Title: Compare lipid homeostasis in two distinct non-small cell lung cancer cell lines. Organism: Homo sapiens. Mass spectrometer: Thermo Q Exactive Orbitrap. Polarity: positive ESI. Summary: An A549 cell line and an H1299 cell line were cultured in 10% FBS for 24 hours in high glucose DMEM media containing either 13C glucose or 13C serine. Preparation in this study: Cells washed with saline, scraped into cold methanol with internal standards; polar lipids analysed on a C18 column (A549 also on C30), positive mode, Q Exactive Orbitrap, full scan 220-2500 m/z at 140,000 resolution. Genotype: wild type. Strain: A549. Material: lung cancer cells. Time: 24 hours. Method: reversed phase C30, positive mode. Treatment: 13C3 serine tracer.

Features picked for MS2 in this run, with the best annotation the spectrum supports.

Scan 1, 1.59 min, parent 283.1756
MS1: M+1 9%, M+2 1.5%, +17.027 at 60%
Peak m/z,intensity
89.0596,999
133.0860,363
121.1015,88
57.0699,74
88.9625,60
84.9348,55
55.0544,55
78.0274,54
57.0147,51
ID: C12H26O7, seen as [M+H]+; assigned to Hexaethylene glycol, OCCOCCOCCOCCOCCOCCO. Class: Organooxygen compounds. Confidence 0.92.
Fragment ions: 55.0544: C4H7+; 57.0699: C4H9+; 89.0596: C4H9O2+ from *CCOCCO; 121.1015: C9H13+; 133.0860: C6H13O3+ from *CCOCCOCCO
Ranked candidates for C12H26O7 [M+H]+: 0.92 Hexaethylene glycol, OCCOCCOCCOCCOCCOCCO; 0.08 something else

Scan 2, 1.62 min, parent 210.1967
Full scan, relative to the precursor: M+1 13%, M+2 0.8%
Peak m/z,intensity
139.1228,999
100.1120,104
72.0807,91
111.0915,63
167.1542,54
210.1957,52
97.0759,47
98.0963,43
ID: The ion is C12H24N3+. Confidence 0.98.
Fragment ions: 72.0807: C4H10N+; 97.0759: C5H9N2+; 98.0963: C6H12N+; 100.1120: C6H14N+; 111.0915: C6H11N2+ loss of C6H13N; 139.1228: C8H15N2+ loss of C4H9N; 167.1542: C10H19N2+ loss of C2H5N; 210.1957: precursor

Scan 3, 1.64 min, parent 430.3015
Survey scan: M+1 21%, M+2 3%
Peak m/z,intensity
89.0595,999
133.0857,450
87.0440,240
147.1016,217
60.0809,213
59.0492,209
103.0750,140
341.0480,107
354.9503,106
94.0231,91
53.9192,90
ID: The ion is C19H44NO9+. Class: Organooxygen compounds. Confidence 0.99.
Fragment ions: 59.0492: C3H7O+; 87.0440: C4H7O2+; 89.0595: C4H9O2+; 103.0750: C5H11O2+; 133.0857: C6H13O3+; 147.1016: C7H15O3+

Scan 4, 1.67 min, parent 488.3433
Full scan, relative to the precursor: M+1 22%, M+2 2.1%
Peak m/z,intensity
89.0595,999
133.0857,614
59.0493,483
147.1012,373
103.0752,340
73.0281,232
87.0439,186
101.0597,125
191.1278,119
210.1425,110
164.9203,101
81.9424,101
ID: Likely formula C22H46O10 ([M+NH4]+, ion C22H50NO10+). Class: Organooxygen compounds. Confidence 0.98.
Fragment ions: 59.0493: C3H7O+; 73.0281: C3H5O2+; 87.0439: C4H7O2+; 89.0595: C4H9O2+; 101.0597: C5H9O2+; 103.0752: C5H11O2+; 133.0857: C6H13O3+; 147.1012: C7H15O3+; 191.1278: C9H19O4+
Ranked candidates for C22H46O10 [M+NH4]+: 0.28 CCCOCCOCCOCCOCCOCCOCCOCCOCCOCCOC; 0.11 COCCOCCOCCOCCOCCOCCOCCOCCOCCOC(C)C; 0.61 something else

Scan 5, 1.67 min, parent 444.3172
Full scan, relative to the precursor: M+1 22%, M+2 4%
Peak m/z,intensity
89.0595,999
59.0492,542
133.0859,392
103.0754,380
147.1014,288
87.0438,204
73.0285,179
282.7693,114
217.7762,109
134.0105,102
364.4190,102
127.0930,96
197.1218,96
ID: Likely formula C20H42O9 ([M+NH4]+, ion C20H46NO9+). Confidence 0.96.
Fragment ions: 59.0492: C3H7O+; 73.0285: C3H5O2+; 87.0438: C4H7O2+; 89.0595: C4H9O2+; 103.0754: C5H11O2+; 133.0859: C6H13O3+; 147.1014: C7H15O3+

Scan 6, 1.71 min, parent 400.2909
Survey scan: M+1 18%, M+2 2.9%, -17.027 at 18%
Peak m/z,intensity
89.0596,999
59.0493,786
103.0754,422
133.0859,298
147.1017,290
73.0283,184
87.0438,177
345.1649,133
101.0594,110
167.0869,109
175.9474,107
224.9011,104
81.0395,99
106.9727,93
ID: Likely formula C18H38O8 ([M+NH4]+, ion C18H42NO8+). Class: Organooxygen compounds. Confidence 0.96.
Fragment ions: 59.0493: C3H7O+; 73.0283: C3H5O2+; 87.0438: C4H7O2+; 89.0596: C4H9O2+; 101.0594: C5H9O2+; 103.0754: C5H11O2+; 133.0859: C6H13O3+; 147.1017: C7H15O3+

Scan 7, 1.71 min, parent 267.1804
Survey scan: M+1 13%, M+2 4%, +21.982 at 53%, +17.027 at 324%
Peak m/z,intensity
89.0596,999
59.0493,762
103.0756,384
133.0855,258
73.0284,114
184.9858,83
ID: Likely formula C12H26O6 ([M+H]+, ion C12H27O6+). Class: Organooxygen compounds. Confidence 0.98.
Fragment ions: 59.0493: C3H7O+; 73.0284: C3H5O2+; 89.0596: C4H9O2+; 103.0756: C5H11O2+; 133.0855: C6H13O3+
Ranked candidates for C12H26O6 [M+H]+: 0.08 CC(O)COCCOCCOCCOCC(C)O; 0.05 CC(CO)OCCOCCOCCOC(C)CO; 0.05 OCCCOCCOCCOCCOCCCO; 0.04 CC(CO)OCC(C)OCCOCCOCCO (in silico); 0.03 CC(O)COC(C)COCCOCCOCCO (in silico); 0.75 something else

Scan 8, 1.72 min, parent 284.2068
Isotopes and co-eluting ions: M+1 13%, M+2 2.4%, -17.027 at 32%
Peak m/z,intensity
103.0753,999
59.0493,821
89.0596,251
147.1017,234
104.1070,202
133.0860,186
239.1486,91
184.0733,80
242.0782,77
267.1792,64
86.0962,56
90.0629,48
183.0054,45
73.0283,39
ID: The ion is C12H30NO6+. Class: Organooxygen compounds. Confidence 1.00.
Fragment ions: 59.0493: C3H7O+; 89.0596: C4H9O2+; 103.0753: C5H11O2+; 133.0860: C6H13O3+; 147.1017: C7H15O3+; 239.1486: C10H23O6+ loss of C2H7N; 267.1792: C12H27O6+ loss of NH3

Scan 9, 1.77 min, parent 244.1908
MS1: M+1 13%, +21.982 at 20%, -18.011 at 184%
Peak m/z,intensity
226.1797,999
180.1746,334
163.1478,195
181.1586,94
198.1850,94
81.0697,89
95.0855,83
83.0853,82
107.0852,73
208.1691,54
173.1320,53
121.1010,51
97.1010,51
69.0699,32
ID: Likely formula C13H25NO3 ([M+H]+, ion C13H26NO3+). Class: Fatty Acyls. Confidence 0.99.
Fragment ions: 81.0697: C6H9+; 83.0853: C6H11+; 95.0855: C7H11+; 97.1010: C7H13+; 107.0852: C8H11+; 121.1010: C9H13+; 163.1478: C12H19+ loss of CH7NO3; 173.1320: C13H17+ loss of H9NO3; 180.1746: C12H22N+ loss of CH2O2 + H2O; 181.1586: C12H21O+ loss of CH5NO2; 198.1850: C12H24NO+ loss of CH2O2; 208.1691: C13H22NO+ loss of 2 H2O; 226.1797: C13H24NO2+ loss of H2O
Ranked candidates for C13H25NO3 [M+H]+: 0.21 13-amino-13-oxotridecanoic acid, NC(=O)CCCCCCCCCCCC(=O)O (in silico); 0.79 something else

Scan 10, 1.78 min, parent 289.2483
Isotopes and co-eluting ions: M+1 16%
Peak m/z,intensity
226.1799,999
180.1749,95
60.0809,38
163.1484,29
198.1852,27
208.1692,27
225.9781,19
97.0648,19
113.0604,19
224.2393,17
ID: Ion formula probably C15H33N2O3+. Confidence 0.61.
Fragment ions: 180.1749: C12H22N+; 226.1799: C13H24NO2+ loss of C2H9NO

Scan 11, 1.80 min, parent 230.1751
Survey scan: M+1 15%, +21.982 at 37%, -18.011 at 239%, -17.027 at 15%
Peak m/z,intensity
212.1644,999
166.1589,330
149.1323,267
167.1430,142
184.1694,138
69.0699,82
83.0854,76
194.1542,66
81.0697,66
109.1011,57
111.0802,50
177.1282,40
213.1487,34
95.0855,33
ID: Likely formula C12H23NO3 ([M+H]+, ion C12H24NO3+). Class: Fatty Acyls. Confidence 0.98.
Fragment ions: 69.0699: C5H9+; 81.0697: C6H9+; 83.0854: C6H11+; 109.1011: C8H13+; 111.0802: C7H11O+; 149.1323: C11H17+ loss of CH7NO3; 166.1589: C11H20N+ loss of CH2O2 + H2O; 167.1430: C11H19O+ loss of CH5NO2; 177.1282: C12H17O+ loss of 2 H2O + NH3; 184.1694: C11H22NO+ loss of CH2O2; 194.1542: C12H20NO+ loss of 2 H2O; 212.1644: C12H22NO2+ loss of H2O
Ranked candidates for C12H23NO3 [M+H]+: 0.21 12-amino-12-oxododecanoic acid, NC(=O)CCCCCCCCCCC(=O)O (in silico); 0.79 something else

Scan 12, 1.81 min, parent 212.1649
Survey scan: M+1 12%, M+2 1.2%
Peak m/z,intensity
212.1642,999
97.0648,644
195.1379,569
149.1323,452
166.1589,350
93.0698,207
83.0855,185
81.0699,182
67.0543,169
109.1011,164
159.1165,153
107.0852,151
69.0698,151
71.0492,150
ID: The ion is C12H22NO2+. Confidence 0.99. Co-elutes with 11, which gives this ion as a fragment: possibly formed in the source.
Fragment ions: 67.0543: C5H7+; 69.0698: C5H9+; 71.0492: C4H7O+; 81.0699: C6H9+; 83.0855: C6H11+; 93.0698: C7H9+; 97.0648: C6H9O+; 107.0852: C8H11+; 109.1011: C8H13+; 149.1323: C11H17+ loss of CH5NO2; 159.1165: C12H15+ loss of 2 H2O + NH3; 166.1589: C11H20N+ loss of CH2O2; 195.1379: C12H19O2+ loss of NH3; 212.1642: precursor

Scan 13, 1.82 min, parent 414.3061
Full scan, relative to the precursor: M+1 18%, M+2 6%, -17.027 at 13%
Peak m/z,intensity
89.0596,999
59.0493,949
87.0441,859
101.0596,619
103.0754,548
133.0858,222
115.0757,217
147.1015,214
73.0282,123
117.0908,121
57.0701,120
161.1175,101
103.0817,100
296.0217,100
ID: Likely formula C19H40O8 ([M+NH4]+, ion C19H44NO8+). Class: Organooxygen compounds. Confidence 0.94.
Fragment ions: 57.0701: C4H9+; 59.0493: C3H7O+; 73.0282: C3H5O2+; 87.0441: C4H7O2+; 89.0596: C4H9O2+; 101.0596: C5H9O2+; 103.0754: C5H11O2+; 115.0757: C6H11O2+; 117.0908: C6H13O2+; 133.0858: C6H13O3+; 147.1015: C7H15O3+; 161.1175: C8H17O3+
Ranked candidates for C19H40O8 [M+NH4]+: 0.08 CC(CO)OCC(C)OCC(C)OCC(C)OCC(C)OCCOCCO (in silico); 0.03 CC(O)COC(C)COC(C)COC(C)COC(C)COCCOCCO (in silico); 0.89 something else

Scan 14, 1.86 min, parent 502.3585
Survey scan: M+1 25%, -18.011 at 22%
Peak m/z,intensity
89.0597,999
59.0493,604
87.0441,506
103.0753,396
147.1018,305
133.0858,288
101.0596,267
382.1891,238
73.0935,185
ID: Likely formula C23H48O10 ([M+NH4]+, ion C23H52NO10+). Class: Organooxygen compounds. Confidence 0.95.
Fragment ions: 59.0493: C3H7O+; 87.0441: C4H7O2+; 89.0597: C4H9O2+; 101.0596: C5H9O2+; 103.0753: C5H11O2+; 133.0858: C6H13O3+; 147.1018: C7H15O3+
Ranked candidates for C23H48O10 [M+NH4]+: 0.45 CCCCOCCOCCOCCOCCOCCOCCOCCOCCOCCOC; 0.03 CCCCCOCCOCCOCCOCCOCCOCCOCCOCCOCCO; 0.52 something else

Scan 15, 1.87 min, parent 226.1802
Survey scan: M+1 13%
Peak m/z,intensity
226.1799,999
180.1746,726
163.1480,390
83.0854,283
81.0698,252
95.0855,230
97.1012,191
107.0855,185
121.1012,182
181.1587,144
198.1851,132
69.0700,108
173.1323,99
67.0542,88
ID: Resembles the [M+H-H2O]+ spectrum of FA 13:1;O2 (m/z 227.1642); the precursor differs by +HN -O. That gives C13H24NO2+. Reads as O replaced by NH (such as acid to amide). The formula is firmer than the structure.
Fragment ions: 67.0542: C5H7+; 69.0700: C5H9+; 81.0698: C6H9+; 83.0854: C6H11+; 95.0855: C7H11+; 97.1012: C7H13+; 107.0855: C8H11+; 121.1012: C9H13+; 163.1480: C12H19+ loss of CH5NO2; 180.1746: C12H22N+ loss of CH2O2; 181.1587: C12H21O+ loss of CH3NO; 226.1799: precursor

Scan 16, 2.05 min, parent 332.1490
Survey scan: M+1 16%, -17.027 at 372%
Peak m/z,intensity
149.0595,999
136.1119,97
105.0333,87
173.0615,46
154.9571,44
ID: The ion is C18H22NO5+. Confidence 0.95.
Fragment ions: 105.0333: C7H5O+; 136.1119: C9H14N+; 149.0595: C9H9O2+
Ranked candidates for C18H18O5 [M+NH4]+: 0.30 Diethylene glycol dibenzoate, O=C(OCCOCCOC(=O)c1ccccc1)c1ccccc1; 0.70 something else

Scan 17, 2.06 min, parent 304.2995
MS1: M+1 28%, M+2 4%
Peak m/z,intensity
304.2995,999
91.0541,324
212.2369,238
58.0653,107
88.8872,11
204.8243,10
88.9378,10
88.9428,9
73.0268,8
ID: Benzododecinium, CCCCCCCCCCCC[N+](C)(C)Cc1ccccc1 or a close isomer (C21H38N, [M]+). Class: Benzene and substituted derivatives. Confidence 0.96.
Fragment ions: 58.0653: C3H8N+; 91.0541: C7H7+; 212.2369: C14H30N+ loss of C7H8; 304.2995: precursor
Ranked candidates for C21H38N [M]+: 0.96 Benzododecinium, CCCCCCCCCCCC[N+](C)(C)Cc1ccccc1; 0.04 something else

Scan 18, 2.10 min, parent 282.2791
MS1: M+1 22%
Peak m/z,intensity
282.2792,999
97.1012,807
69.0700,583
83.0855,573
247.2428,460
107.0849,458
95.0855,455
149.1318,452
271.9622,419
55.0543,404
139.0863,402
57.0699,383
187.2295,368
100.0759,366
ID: The ion is C18H36NO+. Confidence 0.97.
Fragment ions: 55.0543: C4H7+; 57.0699: C4H9+; 69.0700: C5H9+; 83.0855: C6H11+; 95.0855: C7H11+; 97.1012: C7H13+; 100.0759: C5H10NO+; 107.0849: C8H11+; 149.1318: C11H17+; 282.2792: precursor

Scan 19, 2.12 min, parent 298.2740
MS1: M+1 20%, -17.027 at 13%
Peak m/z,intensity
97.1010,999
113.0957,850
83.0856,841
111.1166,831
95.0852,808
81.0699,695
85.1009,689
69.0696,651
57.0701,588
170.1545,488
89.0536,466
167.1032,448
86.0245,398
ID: The ion is C18H36NO2+. Confidence 1.00.
Fragment ions: 57.0701: C4H9+; 69.0696: C5H9+; 81.0699: C6H9+; 83.0856: C6H11+; 85.1009: C6H13+; 95.0852: C7H11+; 97.1010: C7H13+; 111.1166: C8H15+; 113.0957: C7H13O+; 170.1545: C10H20NO+

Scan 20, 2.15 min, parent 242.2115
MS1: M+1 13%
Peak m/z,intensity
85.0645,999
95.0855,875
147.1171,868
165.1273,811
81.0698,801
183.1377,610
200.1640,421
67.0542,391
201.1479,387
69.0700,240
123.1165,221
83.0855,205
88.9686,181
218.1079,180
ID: The ion is C14H28NO2+. Confidence 0.93.
Fragment ions: 67.0542: C5H7+; 69.0700: C5H9+; 81.0698: C6H9+; 83.0855: C6H11+; 85.0645: C5H9O+; 95.0855: C7H11+; 123.1165: C9H15+; 147.1171: C11H15+ loss of C3H13NO2; 165.1273: C11H17O+ loss of C3H11NO; 183.1377: C11H19O2+ loss of C3H9N; 200.1640: C11H22NO2+ loss of C3H6

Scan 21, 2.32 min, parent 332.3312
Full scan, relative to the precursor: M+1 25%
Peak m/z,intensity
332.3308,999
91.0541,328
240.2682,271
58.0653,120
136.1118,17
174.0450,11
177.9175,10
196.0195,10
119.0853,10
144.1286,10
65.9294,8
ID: The ion is C23H42N+. Confidence 1.00.
Fragment ions: 58.0653: C3H8N+; 91.0541: C7H7+; 136.1118: C9H14N+; 240.2682: C16H34N+ loss of C7H8; 332.3308: precursor

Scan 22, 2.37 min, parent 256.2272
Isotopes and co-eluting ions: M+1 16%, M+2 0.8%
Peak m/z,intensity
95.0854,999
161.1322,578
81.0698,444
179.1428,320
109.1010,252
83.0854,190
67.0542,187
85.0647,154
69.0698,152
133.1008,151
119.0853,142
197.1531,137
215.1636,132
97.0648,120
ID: Formula C15H29NO2 ([M+H]+), rings plus double bonds: 2. No structure assigned.
Fragment ions: 67.0542: C5H7+; 69.0698: C5H9+; 81.0698: C6H9+; 83.0854: C6H11+; 85.0647: C5H9O+; 95.0854: C7H11+; 97.0648: C6H9O+; 109.1010: C8H13+; 119.0853: C9H11+; 133.1008: C10H13+; 161.1322: C12H17+ loss of C3H13NO2; 179.1428: C12H19O+ loss of C3H11NO; 197.1531: C12H21O2+ loss of C3H9N

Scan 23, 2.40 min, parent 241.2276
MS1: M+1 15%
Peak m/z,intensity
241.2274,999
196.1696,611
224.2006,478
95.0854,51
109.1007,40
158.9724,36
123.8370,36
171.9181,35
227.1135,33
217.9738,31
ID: The ion is C14H29N2O+. Confidence 0.98.
Fragment ions: 95.0854: C7H11+; 109.1007: C8H13+; 196.1696: C12H22NO+ loss of C2H7N; 224.2006: C14H26NO+ loss of NH3; 241.2274: precursor

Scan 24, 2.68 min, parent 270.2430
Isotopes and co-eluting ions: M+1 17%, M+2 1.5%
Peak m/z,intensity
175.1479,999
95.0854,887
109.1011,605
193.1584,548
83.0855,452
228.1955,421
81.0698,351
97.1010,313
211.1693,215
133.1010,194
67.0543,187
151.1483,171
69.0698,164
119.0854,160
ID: The ion is C16H32NO2+. Confidence 0.90.
Fragment ions: 67.0543: C5H7+; 69.0698: C5H9+; 81.0698: C6H9+; 83.0855: C6H11+; 95.0854: C7H11+; 97.1010: C7H13+; 109.1011: C8H13+; 119.0854: C9H11+; 133.1010: C10H13+; 151.1483: C11H19+; 175.1479: C13H19+ loss of C3H13NO2; 193.1584: C13H21O+ loss of C3H11NO; 211.1693: C13H23O2+ loss of C3H9N; 228.1955: C13H26NO2+ loss of C3H6

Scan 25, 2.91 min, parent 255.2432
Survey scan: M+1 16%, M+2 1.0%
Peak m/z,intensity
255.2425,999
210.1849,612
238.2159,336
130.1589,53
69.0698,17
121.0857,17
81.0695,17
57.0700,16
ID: Ion formula probably C15H31N2O+. Confidence 0.80.
Fragment ions: 130.1589: C8H20N+; 210.1849: C13H24NO+ loss of C2H7N; 238.2159: C15H28NO+ loss of NH3; 255.2425: precursor

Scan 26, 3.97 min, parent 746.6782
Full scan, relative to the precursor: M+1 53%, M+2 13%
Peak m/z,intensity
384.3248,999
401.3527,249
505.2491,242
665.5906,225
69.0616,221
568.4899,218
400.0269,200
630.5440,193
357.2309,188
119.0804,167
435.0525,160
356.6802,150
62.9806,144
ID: Unassigned.

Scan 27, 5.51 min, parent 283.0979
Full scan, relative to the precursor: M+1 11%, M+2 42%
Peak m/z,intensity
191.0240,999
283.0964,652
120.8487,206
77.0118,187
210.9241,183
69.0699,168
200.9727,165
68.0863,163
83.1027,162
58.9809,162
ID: Unknown.

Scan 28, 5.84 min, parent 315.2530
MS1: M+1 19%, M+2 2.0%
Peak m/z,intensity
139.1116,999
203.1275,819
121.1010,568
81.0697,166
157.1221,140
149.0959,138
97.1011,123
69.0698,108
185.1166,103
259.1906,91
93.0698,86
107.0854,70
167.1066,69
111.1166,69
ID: [M+H]+, C18H34O4, CCCCOC(=O)CCCCCCCCC(=O)OCCCC, Dibutyl sebacate [level 2].
Fragment ions: 69.0698: C5H9+; 81.0697: C6H9+; 93.0698: C7H9+; 97.1011: C7H13+; 107.0854: C8H11+; 111.1166: C8H15+; 121.1010: C9H13+; 139.1116: C9H15O+; 149.0959: C10H13O+; 157.1221: C9H17O2+ from *CCCCC(=O)OCCCC; 167.1066: C10H15O2+; 185.1166: C10H17O3+; 203.1275: C10H19O4+; 259.1906: C14H27O4+ from *OC(=O)CCCCCCCCC(=O)OCCCC

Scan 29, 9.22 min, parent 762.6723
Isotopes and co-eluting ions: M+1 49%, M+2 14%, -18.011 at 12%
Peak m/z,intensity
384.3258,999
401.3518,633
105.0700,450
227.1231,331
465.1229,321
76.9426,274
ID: Unknown.

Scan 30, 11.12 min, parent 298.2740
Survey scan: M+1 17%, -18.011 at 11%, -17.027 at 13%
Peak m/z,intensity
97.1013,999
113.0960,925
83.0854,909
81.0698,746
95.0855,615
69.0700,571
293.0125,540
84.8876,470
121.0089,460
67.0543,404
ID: The ion is C18H36NO2+. Confidence 1.00.
Fragment ions: 67.0543: C5H7+; 69.0700: C5H9+; 81.0698: C6H9+; 83.0854: C6H11+; 95.0855: C7H11+; 97.1013: C7H13+; 113.0960: C7H13O+

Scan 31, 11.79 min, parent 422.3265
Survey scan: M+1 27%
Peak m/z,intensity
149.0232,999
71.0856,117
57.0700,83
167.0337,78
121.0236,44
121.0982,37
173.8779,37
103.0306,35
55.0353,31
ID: Likely formula C25H40O4 ([M+NH4]+, ion C25H44NO4+). Class: Benzene and substituted derivatives. Confidence 0.93.
Fragment ions: 57.0700: C4H9+; 71.0856: C5H11+; 149.0232: C8H5O3+; 167.0337: C8H7O4+

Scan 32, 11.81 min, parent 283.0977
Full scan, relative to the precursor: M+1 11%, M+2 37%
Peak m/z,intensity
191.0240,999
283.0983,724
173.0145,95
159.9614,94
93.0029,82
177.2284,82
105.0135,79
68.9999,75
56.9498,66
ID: No confident match or formula.

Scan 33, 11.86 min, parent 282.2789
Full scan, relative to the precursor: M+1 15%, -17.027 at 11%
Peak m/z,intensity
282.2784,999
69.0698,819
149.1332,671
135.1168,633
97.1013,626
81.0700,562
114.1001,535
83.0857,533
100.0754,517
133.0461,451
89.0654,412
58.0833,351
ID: The ion is C18H36NO+. Confidence 0.98.
Fragment ions: 69.0698: C5H9+; 81.0700: C6H9+; 83.0857: C6H11+; 97.1013: C7H13+; 100.0754: C5H10NO+; 135.1168: C10H15+; 149.1332: C11H17+; 282.2784: precursor
